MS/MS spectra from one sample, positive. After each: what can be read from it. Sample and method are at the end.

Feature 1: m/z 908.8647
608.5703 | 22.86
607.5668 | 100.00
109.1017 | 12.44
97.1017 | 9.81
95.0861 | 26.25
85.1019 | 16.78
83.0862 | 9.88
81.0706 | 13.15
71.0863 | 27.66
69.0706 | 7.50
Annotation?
triacylglycerol; TG 54:0; C57H110O6; [M+NH4]+. Eluted at 17.5 min.
Assigned peaks: 69.0706 C5H9+; 71.0863 C5H11+; 81.0706 C6H9+; 83.0862 C6H11+; 85.1019 C6H13+; 95.0861 C7H11+; 97.1017 C7H13+; 109.1017 C8H13+; 607.5668 C39H75O4+

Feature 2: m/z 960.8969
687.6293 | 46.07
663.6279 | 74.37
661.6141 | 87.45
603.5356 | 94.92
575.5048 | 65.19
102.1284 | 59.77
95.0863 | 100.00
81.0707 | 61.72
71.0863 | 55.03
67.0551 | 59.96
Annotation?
The ion is C61H118NO6+. Confidence 0.98. Eluted at 17.6 min.
Assigned peaks: 67.0551 C5H7+; 71.0863 C5H11+; 81.0707 C6H9+; 95.0863 C7H11+; 575.5048 C37H67O4+; 603.5356 C39H71O4+; 661.6141 C43H81O4+; 663.6279 C43H83O4+; 687.6293 C45H83O4+

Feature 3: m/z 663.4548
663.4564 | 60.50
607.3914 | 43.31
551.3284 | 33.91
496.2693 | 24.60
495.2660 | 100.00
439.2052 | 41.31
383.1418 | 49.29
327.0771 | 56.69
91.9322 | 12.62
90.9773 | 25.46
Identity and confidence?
Formula C42H63O4P, ion [M+H]+. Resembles Tris(2,4-di-tert-butylphenyl)phosphate (CC(C)(C)c1ccc(OP(=O)(Oc2ccc(C(C)(C)C)cc2C(C)(C)C)Oc2ccc(C(C)(C)C)cc2C(C)(C)C)c(C(C)(C)C)c1) but not peak for peak; possibly an isomer. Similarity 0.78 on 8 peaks. Eluted at 18.2 min.
Assigned peaks: 327.0771 C18H16O4P+; 383.1418 C22H24O4P+; 439.2052 C26H32O4P+; 495.2660 C30H40O4P+ loss of C12H24; 551.3284 C34H48O4P+ loss of C8H16; 607.3914 C38H56O4P+ loss of C4H8; 663.4564 C42H64O4P+ (precursor)

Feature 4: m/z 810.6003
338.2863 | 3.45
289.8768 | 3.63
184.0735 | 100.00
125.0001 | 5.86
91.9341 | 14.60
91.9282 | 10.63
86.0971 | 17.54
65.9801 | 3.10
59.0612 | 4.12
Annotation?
Fragments are those of a phosphatidylcholine. Mass fits PC 38:4, C46H84NO8P, as [M+H]+. Eluted at 18.3 min.
Assigned peaks: 86.0971 C5H12N+; 125.0001 C2H6O4P+; 184.0735 C5H15NO4P+

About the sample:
Organism: Homo sapiens
Acquired on: Q-Exactive
Preparation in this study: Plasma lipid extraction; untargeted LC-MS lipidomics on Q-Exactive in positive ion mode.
Clinical group: early-stage lung cancer
Material: plasma
Method: positive mode LC-MS, Q-Exactive
Study: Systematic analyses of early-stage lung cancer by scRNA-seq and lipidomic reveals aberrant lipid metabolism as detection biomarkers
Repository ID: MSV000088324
